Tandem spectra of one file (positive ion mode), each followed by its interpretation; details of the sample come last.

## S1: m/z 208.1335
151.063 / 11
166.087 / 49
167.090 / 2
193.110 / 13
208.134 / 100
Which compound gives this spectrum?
Composition C12H18NO2+; not identified further. (p = 0.99). Retention 25.5 min.
Assigned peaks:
151.063: C8H9NO2+•
166.087: C9H12NO2+ loss of C3H6
193.110: C11H15NO2+•
208.134: C12H18NO2+ precursor

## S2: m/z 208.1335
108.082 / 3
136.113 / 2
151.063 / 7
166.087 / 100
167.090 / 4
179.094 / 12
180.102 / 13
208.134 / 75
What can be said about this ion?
Level 3: related to the [M+H]+ ion of m-Cumenyl methylcarbamate, CNC(=O)Oc1cccc(C(C)C)c1, with +CH2 (+14.0157 Da). Likely C12H17NO2, observed as [M+H]+. Suggests one more CH2 (methylated form or homolog). The link is tentative. Retention 25.2 min.
Assigned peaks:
136.113: C9H14N+ loss of C3H4O2
166.087: C9H12NO2+ loss of C3H6
179.094: C10H13NO2+•
180.102: C10H14NO2+ loss of C2H4
208.134: C12H18NO2+ precursor

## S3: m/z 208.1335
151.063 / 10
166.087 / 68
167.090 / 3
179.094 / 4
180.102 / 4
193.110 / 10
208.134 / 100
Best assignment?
Composition C12H18NO2+; not identified further. Class: Benzene and substituted derivatives. (p = 1.00). Retention 25.3 min.
Assigned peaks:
151.063: C8H9NO2+•
166.087: C9H12NO2+ loss of C3H6
180.102: C10H14NO2+ loss of C2H4
193.110: C11H15NO2+•
208.134: C12H18NO2+ precursor

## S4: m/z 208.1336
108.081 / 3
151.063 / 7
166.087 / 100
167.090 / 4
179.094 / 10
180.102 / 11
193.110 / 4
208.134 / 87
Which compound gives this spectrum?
Composition C12H18NO2+; not identified further. Class: Benzene and substituted derivatives. (p = 1.00). Retention 25.3 min.
Assigned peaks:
166.087: C9H12NO2+ loss of C3H6
180.102: C10H14NO2+ loss of C2H4
208.134: C12H18NO2+ precursor

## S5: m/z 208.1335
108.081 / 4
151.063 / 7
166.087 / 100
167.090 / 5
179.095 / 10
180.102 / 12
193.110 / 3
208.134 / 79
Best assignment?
Composition C12H18NO2+; not identified further. Class: Benzene and substituted derivatives. (p = 1.00). Retention 25.2 min.
Assigned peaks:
108.081: C7H10N+ loss of C5H8O2
166.087: C9H12NO2+ loss of C3H6
179.095: C10H13NO2+•
180.102: C10H14NO2+ loss of C2H4
208.134: C12H18NO2+ precursor

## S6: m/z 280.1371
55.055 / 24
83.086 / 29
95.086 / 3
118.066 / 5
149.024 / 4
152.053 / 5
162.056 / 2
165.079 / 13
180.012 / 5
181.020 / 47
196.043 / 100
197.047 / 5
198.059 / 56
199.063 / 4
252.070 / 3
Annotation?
Best formula C15H21NO2S as [M+H]+; not identified further. Retention 25.3 min.
Assigned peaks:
55.055: C4H7+
83.086: C6H11+ loss of C9H11NO2S
118.066: C8H8N+ loss of C7H14O2S
152.053: C8H10NS+ loss of C7H12O2
165.079: C9H11NO2+•
180.012: C8H6NO2S+ loss of C7H16
181.020: C8H7NO2S+•
196.043: C9H10NO2S+ loss of C6H12
198.059: C9H12NO2S+ loss of C6H10

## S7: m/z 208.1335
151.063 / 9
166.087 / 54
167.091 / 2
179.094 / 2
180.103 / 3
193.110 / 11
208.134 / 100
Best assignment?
Composition C12H18NO2+; not identified further. (p = 0.99). Retention 25.4 min.
Assigned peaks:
151.063: C8H9NO2+•
166.087: C9H12NO2+ loss of C3H6
180.103: C10H14NO2+ loss of C2H4
193.110: C11H15NO2+•
208.134: C12H18NO2+ precursor

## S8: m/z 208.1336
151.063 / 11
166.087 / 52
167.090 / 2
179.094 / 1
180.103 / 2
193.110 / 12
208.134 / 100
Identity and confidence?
Composition C12H18NO2+; not identified further. (p = 0.99). Retention 25.4 min.
Assigned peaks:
151.063: C8H9NO2+•
166.087: C9H12NO2+ loss of C3H6
193.110: C11H15NO2+•
208.134: C12H18NO2+ precursor

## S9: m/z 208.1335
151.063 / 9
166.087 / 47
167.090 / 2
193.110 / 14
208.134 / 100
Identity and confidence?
Composition C12H18NO2+; not identified further. (p = 0.99). Retention 25.5 min.
Assigned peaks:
151.063: C8H9NO2+•
166.087: C9H12NO2+ loss of C3H6
193.110: C11H15NO2+•
208.134: C12H18NO2+ precursor

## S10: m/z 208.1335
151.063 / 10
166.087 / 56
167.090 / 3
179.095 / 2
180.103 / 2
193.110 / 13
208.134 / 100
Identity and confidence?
Composition C12H18NO2+; not identified further. (p = 0.99). Retention 25.4 min.
Assigned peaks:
151.063: C8H9NO2+•
166.087: C9H12NO2+ loss of C3H6
193.110: C11H15NO2+•
208.134: C12H18NO2+ precursor

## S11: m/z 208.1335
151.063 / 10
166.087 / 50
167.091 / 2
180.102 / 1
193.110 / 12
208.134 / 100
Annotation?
Composition C12H18NO2+; not identified further. (p = 0.99). Retention 25.4 min.
Assigned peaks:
151.063: C8H9NO2+•
166.087: C9H12NO2+ loss of C3H6
193.110: C11H15NO2+•
208.134: C12H18NO2+ precursor

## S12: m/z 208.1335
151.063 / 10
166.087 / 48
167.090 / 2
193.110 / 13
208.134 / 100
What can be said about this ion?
Composition C12H18NO2+; not identified further. (p = 0.99). Retention 25.5 min.
Assigned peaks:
151.063: C8H9NO2+•
166.087: C9H12NO2+ loss of C3H6
193.110: C11H15NO2+•
208.134: C12H18NO2+ precursor

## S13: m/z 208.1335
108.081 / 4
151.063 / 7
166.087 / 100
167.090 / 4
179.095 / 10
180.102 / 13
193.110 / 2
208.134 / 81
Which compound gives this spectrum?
Composition C12H18NO2+; not identified further. Class: Benzene and substituted derivatives. (p = 1.00). Retention 25.2 min.
Assigned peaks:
166.087: C9H12NO2+ loss of C3H6
179.095: C10H13NO2+•
180.102: C10H14NO2+ loss of C2H4
208.134: C12H18NO2+ precursor

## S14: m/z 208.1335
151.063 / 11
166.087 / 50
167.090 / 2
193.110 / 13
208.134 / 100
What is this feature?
Composition C12H18NO2+; not identified further. (p = 0.99). Retention 25.5 min.
Assigned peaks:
151.063: C8H9NO2+•
166.087: C9H12NO2+ loss of C3H6
193.110: C11H15NO2+•
208.134: C12H18NO2+ precursor

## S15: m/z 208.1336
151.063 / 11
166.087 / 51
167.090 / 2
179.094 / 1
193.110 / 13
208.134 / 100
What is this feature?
Composition C12H18NO2+; not identified further. (p = 1.00). Retention 25.4 min.
Assigned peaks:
151.063: C8H9NO2+•
166.087: C9H12NO2+ loss of C3H6
193.110: C11H15NO2+•
208.134: C12H18NO2+ precursor

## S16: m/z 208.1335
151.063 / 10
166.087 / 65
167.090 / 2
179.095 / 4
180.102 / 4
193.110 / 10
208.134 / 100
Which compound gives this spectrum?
Composition C12H18NO2+; not identified further. Class: Benzene and substituted derivatives. (p = 1.00). Retention 25.3 min.
Assigned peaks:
151.063: C8H9NO2+•
166.087: C9H12NO2+ loss of C3H6
180.102: C10H14NO2+ loss of C2H4
193.110: C11H15NO2+•
208.134: C12H18NO2+ precursor

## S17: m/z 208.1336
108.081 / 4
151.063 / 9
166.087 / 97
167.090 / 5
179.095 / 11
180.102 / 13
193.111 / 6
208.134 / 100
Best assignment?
Composition C12H18NO2+; not identified further. Class: Benzene and substituted derivatives. (p = 1.00). Retention 25.3 min.
Assigned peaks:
166.087: C9H12NO2+ loss of C3H6
179.095: C10H13NO2+•
180.102: C10H14NO2+ loss of C2H4
208.134: C12H18NO2+ precursor

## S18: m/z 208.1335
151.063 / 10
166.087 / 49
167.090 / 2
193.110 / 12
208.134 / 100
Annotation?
Composition C12H18NO2+; not identified further. (p = 0.99). Retention 25.5 min.
Assigned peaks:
151.063: C8H9NO2+•
166.087: C9H12NO2+ loss of C3H6
193.110: C11H15NO2+•
208.134: C12H18NO2+ precursor

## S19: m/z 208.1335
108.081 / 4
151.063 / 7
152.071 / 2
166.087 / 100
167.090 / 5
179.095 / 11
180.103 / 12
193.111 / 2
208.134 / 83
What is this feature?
Composition C12H18NO2+; not identified further. Class: Benzene and substituted derivatives. (p = 1.00). Retention 25.2 min.
Assigned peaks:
108.081: C7H10N+ loss of C5H8O2
166.087: C9H12NO2+ loss of C3H6
179.095: C10H13NO2+•
180.103: C10H14NO2+ loss of C2H4
208.134: C12H18NO2+ precursor

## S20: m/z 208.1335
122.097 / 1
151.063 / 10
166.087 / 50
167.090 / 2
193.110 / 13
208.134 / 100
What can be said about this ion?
Composition C12H18NO2+; not identified further. (p = 0.99). Retention 25.5 min.
Assigned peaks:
151.063: C8H9NO2+•
166.087: C9H12NO2+ loss of C3H6
193.110: C11H15NO2+•
208.134: C12H18NO2+ precursor

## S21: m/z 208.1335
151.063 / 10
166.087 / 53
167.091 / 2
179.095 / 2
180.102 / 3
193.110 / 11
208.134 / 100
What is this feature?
Composition C12H18NO2+; not identified further. (p = 0.99). Retention 25.4 min.
Assigned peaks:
151.063: C8H9NO2+•
166.087: C9H12NO2+ loss of C3H6
180.102: C10H14NO2+ loss of C2H4
193.110: C11H15NO2+•
208.134: C12H18NO2+ precursor

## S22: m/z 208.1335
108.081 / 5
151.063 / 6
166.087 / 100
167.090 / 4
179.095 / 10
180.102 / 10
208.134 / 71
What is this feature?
Composition C12H18NO2+; not identified further. Class: Benzene and substituted derivatives. (p = 1.00). Retention 25.2 min.
Assigned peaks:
108.081: C7H10N+ loss of C5H8O2
166.087: C9H12NO2+ loss of C3H6
179.095: C10H13NO2+•
180.102: C10H14NO2+ loss of C2H4
208.134: C12H18NO2+ precursor

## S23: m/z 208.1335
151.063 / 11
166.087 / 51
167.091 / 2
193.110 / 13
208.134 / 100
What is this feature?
Composition C12H18NO2+; not identified further. (p = 0.99). Retention 25.4 min.
Assigned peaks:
151.063: C8H9NO2+•
166.087: C9H12NO2+ loss of C3H6
193.110: C11H15NO2+•
208.134: C12H18NO2+ precursor

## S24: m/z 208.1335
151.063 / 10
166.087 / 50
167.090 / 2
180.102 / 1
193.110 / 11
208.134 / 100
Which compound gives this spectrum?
Composition C12H18NO2+; not identified further. (p = 0.99). Retention 25.4 min.
Assigned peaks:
151.063: C8H9NO2+•
166.087: C9H12NO2+ loss of C3H6
193.110: C11H15NO2+•
208.134: C12H18NO2+ precursor

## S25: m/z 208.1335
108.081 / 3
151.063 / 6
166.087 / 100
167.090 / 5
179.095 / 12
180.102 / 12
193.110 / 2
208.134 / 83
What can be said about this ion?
Composition C12H18NO2+; not identified further. Class: Benzene and substituted derivatives. (p = 1.00). Retention 25.3 min.
Assigned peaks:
166.087: C9H12NO2+ loss of C3H6
179.095: C10H13NO2+•
180.102: C10H14NO2+ loss of C2H4
208.134: C12H18NO2+ precursor

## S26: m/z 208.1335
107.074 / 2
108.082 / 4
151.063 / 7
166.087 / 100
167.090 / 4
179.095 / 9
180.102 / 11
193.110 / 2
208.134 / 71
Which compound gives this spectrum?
Composition C12H18NO2+; not identified further. Class: Benzene and substituted derivatives. (p = 1.00). Retention 25.2 min.
Assigned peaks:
166.087: C9H12NO2+ loss of C3H6
180.102: C10H14NO2+ loss of C2H4
208.134: C12H18NO2+ precursor

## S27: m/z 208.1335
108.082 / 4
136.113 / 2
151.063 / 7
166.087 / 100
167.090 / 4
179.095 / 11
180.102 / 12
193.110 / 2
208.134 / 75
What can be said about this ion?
Composition C12H18NO2+; not identified further. Class: Benzene and substituted derivatives. (p = 1.00). Retention 25.2 min.
Assigned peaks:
108.082: C7H10N+ loss of C5H8O2
166.087: C9H12NO2+ loss of C3H6
179.095: C10H13NO2+•
180.102: C10H14NO2+ loss of C2H4
208.134: C12H18NO2+ precursor

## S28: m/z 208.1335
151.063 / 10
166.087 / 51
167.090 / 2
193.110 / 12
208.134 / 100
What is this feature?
Composition C12H18NO2+; not identified further. (p = 0.99). Retention 25.4 min.
Assigned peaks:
151.063: C8H9NO2+•
166.087: C9H12NO2+ loss of C3H6
193.110: C11H15NO2+•
208.134: C12H18NO2+ precursor

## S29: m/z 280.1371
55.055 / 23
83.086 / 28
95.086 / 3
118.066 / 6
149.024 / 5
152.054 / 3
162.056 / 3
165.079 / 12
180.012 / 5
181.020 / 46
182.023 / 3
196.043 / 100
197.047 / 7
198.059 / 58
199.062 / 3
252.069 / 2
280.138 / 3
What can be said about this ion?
Level 4: C15H21NO2S | [M+H]+. Retention 25.3 min.
Assigned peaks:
55.055: C4H7+
83.086: C6H11+ loss of C9H11NO2S
118.066: C8H8N+ loss of C7H14O2S
165.079: C9H11NO2+•
180.012: C8H6NO2S+ loss of C7H16
181.020: C8H7NO2S+•
196.043: C9H10NO2S+ loss of C6H12
198.059: C9H12NO2S+ loss of C6H10
280.138: C15H22NO2S+ precursor

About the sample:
Source given for the study: environmental samples
Method: hydroxyl derivatization
Dataset: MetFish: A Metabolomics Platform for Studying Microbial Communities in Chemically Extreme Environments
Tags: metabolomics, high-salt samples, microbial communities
